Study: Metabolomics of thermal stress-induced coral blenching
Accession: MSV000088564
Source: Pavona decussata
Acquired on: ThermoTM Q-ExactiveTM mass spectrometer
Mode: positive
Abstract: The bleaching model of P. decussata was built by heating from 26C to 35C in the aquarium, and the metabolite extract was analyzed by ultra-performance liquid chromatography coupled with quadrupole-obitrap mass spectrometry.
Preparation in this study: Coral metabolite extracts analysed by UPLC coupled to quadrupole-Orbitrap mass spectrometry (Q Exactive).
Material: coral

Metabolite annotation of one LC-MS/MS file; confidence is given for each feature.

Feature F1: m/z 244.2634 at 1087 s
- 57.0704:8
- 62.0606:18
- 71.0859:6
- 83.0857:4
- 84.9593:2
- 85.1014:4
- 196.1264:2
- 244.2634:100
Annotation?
The ion is C15H34NO+.

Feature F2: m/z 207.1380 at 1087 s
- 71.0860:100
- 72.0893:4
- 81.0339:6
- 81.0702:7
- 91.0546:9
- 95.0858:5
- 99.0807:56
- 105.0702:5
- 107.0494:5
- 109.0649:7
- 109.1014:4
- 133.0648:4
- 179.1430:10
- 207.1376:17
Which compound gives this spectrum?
The ion is C13H19O2+.

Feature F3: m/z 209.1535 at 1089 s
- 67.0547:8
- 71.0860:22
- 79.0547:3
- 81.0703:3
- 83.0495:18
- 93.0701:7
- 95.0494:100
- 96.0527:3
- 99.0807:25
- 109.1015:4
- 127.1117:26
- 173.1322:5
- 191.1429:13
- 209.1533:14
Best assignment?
The ion is C13H21O2+.

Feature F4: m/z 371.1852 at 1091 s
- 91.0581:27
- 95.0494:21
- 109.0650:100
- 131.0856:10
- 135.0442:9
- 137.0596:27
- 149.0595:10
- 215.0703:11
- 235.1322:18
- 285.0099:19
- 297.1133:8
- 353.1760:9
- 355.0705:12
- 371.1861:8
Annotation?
The ion is C22H27O5+.

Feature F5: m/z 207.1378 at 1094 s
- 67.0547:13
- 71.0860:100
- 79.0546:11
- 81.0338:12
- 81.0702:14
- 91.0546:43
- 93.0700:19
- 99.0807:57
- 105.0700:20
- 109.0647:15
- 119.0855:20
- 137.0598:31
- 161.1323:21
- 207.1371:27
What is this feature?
The ion is C13H19O2+.

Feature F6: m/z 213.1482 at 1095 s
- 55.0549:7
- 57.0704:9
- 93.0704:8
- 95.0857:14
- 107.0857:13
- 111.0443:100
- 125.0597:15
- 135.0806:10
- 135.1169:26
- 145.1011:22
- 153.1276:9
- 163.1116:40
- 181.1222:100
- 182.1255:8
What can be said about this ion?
The ion is C12H21O3+.

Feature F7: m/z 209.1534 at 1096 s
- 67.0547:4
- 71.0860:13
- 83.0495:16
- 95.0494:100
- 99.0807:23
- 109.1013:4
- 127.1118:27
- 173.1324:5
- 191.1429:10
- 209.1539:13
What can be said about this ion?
The ion is C13H21O2+.

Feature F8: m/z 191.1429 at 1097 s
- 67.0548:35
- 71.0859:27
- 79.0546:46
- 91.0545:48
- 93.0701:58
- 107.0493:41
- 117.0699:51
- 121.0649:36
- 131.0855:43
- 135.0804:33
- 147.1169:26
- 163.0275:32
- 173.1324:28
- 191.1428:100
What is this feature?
The ion is C13H19O+.

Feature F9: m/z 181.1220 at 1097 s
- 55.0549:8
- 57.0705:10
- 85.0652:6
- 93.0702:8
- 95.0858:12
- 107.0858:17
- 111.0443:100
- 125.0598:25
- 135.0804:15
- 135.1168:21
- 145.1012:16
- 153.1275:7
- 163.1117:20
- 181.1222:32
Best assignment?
The ion is C11H17O2+.

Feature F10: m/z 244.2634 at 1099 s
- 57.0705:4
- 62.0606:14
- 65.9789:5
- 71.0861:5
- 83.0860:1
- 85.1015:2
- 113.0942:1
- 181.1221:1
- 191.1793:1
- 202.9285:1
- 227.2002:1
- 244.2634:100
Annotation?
C15H34NO+; most likely C15H33NO as [M+H]+. No structure assigned.
Structure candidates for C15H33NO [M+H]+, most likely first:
  2-(tridecan-2-ylamino)ethanol, CCCCCCCCCCCC(C)NCCO 0.15
  other 0.85

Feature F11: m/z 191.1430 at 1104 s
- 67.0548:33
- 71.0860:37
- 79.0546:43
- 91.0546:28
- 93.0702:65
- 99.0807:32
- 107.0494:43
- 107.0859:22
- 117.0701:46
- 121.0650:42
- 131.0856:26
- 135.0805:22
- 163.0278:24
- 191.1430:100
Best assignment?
The ion is C13H19O+.

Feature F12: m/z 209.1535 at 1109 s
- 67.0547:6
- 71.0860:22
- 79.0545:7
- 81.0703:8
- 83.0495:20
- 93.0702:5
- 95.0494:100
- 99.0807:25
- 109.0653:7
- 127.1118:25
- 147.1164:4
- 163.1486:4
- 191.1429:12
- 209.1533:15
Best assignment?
The ion is C13H21O2+.

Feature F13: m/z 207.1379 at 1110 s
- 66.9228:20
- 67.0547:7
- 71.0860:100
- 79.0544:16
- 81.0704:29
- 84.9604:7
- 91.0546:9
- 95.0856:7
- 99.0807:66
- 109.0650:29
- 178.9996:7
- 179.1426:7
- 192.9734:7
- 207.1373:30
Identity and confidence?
The ion is C13H19O2+.

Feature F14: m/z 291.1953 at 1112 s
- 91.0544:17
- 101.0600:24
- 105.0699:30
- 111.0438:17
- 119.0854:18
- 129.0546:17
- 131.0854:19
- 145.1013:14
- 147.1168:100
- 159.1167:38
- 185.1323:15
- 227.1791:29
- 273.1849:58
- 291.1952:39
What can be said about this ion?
The ion is C18H27O3+.

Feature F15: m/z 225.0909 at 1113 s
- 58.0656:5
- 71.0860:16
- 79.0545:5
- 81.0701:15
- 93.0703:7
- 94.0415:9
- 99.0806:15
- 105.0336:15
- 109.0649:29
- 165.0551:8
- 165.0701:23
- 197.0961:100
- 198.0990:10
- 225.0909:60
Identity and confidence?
The ion is C15H13O2+.

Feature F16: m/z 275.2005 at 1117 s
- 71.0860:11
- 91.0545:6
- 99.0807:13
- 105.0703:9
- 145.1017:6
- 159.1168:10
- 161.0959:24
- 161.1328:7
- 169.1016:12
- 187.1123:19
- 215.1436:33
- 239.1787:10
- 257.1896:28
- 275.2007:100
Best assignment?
The ion is C18H27O2+.

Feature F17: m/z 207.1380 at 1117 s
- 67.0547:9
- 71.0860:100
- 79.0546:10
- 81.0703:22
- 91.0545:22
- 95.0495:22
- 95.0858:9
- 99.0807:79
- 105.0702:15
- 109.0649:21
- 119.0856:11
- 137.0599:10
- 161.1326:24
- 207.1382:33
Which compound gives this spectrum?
The ion is C13H19O2+.

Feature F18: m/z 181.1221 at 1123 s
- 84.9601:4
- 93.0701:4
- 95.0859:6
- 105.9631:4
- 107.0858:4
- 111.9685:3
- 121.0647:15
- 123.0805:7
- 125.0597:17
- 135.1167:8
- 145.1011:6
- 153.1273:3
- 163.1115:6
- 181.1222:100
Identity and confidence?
The ion is C11H17O2+.

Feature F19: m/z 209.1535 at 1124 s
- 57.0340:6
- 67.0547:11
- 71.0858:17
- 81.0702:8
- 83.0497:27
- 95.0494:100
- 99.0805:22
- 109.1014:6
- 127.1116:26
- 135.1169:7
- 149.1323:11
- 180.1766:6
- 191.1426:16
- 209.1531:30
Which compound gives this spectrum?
The ion is C13H21O2+.

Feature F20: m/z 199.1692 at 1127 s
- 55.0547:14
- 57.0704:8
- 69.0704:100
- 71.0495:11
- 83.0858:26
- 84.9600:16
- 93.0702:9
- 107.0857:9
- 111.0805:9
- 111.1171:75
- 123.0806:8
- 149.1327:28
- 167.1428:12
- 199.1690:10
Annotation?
The ion is C12H23O2+.

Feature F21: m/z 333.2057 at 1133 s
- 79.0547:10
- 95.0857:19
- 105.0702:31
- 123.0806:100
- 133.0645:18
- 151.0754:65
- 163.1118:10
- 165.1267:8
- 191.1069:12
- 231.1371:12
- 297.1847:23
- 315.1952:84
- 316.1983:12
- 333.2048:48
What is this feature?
The ion is C20H29O4+.

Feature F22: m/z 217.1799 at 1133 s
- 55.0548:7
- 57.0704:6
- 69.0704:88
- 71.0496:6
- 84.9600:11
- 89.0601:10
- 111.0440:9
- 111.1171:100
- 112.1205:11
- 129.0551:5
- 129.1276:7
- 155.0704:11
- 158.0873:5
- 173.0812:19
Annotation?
C12H25O3+; most likely C12H24O3 as [M+H]+. No structure assigned.
Structure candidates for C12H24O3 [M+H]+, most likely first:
  CC(C)C(=O)OCC(C)(C)C(O)C(C)C 0.19
  (1-hydroxy-2,2,4-trimethylpentan-3-yl) 2-methylpropanoate, CC(C)C(=O)OC(C(C)C)C(C)(C)CO 0.05
  other 0.76

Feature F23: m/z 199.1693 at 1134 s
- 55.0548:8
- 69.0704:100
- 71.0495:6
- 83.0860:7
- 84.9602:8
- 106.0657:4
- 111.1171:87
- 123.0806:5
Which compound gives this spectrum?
The ion is C12H23O2+.

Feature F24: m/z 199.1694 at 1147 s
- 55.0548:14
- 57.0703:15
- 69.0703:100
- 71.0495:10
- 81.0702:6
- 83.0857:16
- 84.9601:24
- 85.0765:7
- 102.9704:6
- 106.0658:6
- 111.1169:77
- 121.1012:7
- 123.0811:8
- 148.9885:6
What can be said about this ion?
The ion is C12H23O2+. May be an in-source fragment.

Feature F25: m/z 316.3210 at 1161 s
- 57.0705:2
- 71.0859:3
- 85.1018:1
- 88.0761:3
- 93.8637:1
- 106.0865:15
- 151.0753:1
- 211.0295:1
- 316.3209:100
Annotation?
The ion is C19H42NO2+.

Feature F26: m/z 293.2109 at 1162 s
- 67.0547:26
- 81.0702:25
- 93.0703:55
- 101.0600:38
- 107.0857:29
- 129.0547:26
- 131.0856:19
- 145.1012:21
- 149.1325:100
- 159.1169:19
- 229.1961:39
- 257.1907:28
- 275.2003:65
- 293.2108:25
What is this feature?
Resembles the [M+H]+ spectrum of FA 20:4;O (m/z 321.2424); the precursor differs by -C2H4. Likely C18H28O3, observed as [M+H]+. Reads as C2H4 fewer (chain two carbons shorter). The scaffold is a hypothesis.

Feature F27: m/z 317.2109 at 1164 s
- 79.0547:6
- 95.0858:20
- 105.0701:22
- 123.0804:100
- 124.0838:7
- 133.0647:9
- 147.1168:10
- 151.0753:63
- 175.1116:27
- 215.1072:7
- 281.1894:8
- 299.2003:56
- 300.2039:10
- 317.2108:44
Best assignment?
The ion is C20H29O3+.

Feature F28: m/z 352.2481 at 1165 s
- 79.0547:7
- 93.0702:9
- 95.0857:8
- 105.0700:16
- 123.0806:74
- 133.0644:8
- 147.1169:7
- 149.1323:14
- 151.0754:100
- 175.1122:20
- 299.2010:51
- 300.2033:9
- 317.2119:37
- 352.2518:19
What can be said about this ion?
C20H34NO4+; most likely C20H30O4 as [M+NH4]+. No structure assigned.

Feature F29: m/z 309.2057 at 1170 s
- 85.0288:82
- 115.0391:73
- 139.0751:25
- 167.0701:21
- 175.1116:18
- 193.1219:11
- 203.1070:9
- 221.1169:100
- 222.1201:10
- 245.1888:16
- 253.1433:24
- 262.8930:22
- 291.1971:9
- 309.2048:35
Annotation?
The ion is C18H29O4+.

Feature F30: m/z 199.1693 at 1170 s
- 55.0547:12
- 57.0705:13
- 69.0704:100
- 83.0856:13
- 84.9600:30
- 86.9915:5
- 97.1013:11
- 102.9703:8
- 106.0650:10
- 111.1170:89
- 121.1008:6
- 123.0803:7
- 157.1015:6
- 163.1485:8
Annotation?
The ion is C12H23O2+.
Structure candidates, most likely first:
  CC(C)C(=O)OCC(C)(C)C(O)C(C)C as [M+H-H2O]+ 0.16
  (1-hydroxy-2,2,4-trimethylpentan-3-yl) 2-methylpropanoate, CC(C)C(=O)OC(C(C)C)C(C)(C)CO as [M+H-H2O]+ 0.07
  [(Z)-oct-5-enyl] 2-methylpropanoate, CCC=CCCCCOC(=O)C(C)C as [M+H]+ 0.04
  other 0.73

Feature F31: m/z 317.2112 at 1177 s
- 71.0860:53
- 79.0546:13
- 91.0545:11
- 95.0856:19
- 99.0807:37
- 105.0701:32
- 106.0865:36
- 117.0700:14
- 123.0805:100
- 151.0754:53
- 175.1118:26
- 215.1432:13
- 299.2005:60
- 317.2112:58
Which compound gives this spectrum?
The ion is C20H29O3+.

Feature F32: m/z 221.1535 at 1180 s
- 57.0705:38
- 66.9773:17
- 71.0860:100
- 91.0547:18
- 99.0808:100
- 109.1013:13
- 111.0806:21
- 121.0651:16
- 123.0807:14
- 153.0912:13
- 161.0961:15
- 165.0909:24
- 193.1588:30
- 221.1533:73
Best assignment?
The ion is C14H21O2+.

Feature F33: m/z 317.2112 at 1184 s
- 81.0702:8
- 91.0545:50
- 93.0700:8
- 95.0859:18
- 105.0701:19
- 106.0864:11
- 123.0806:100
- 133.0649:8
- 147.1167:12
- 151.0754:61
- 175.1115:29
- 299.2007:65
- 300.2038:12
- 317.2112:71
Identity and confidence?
The ion is C20H29O3+.
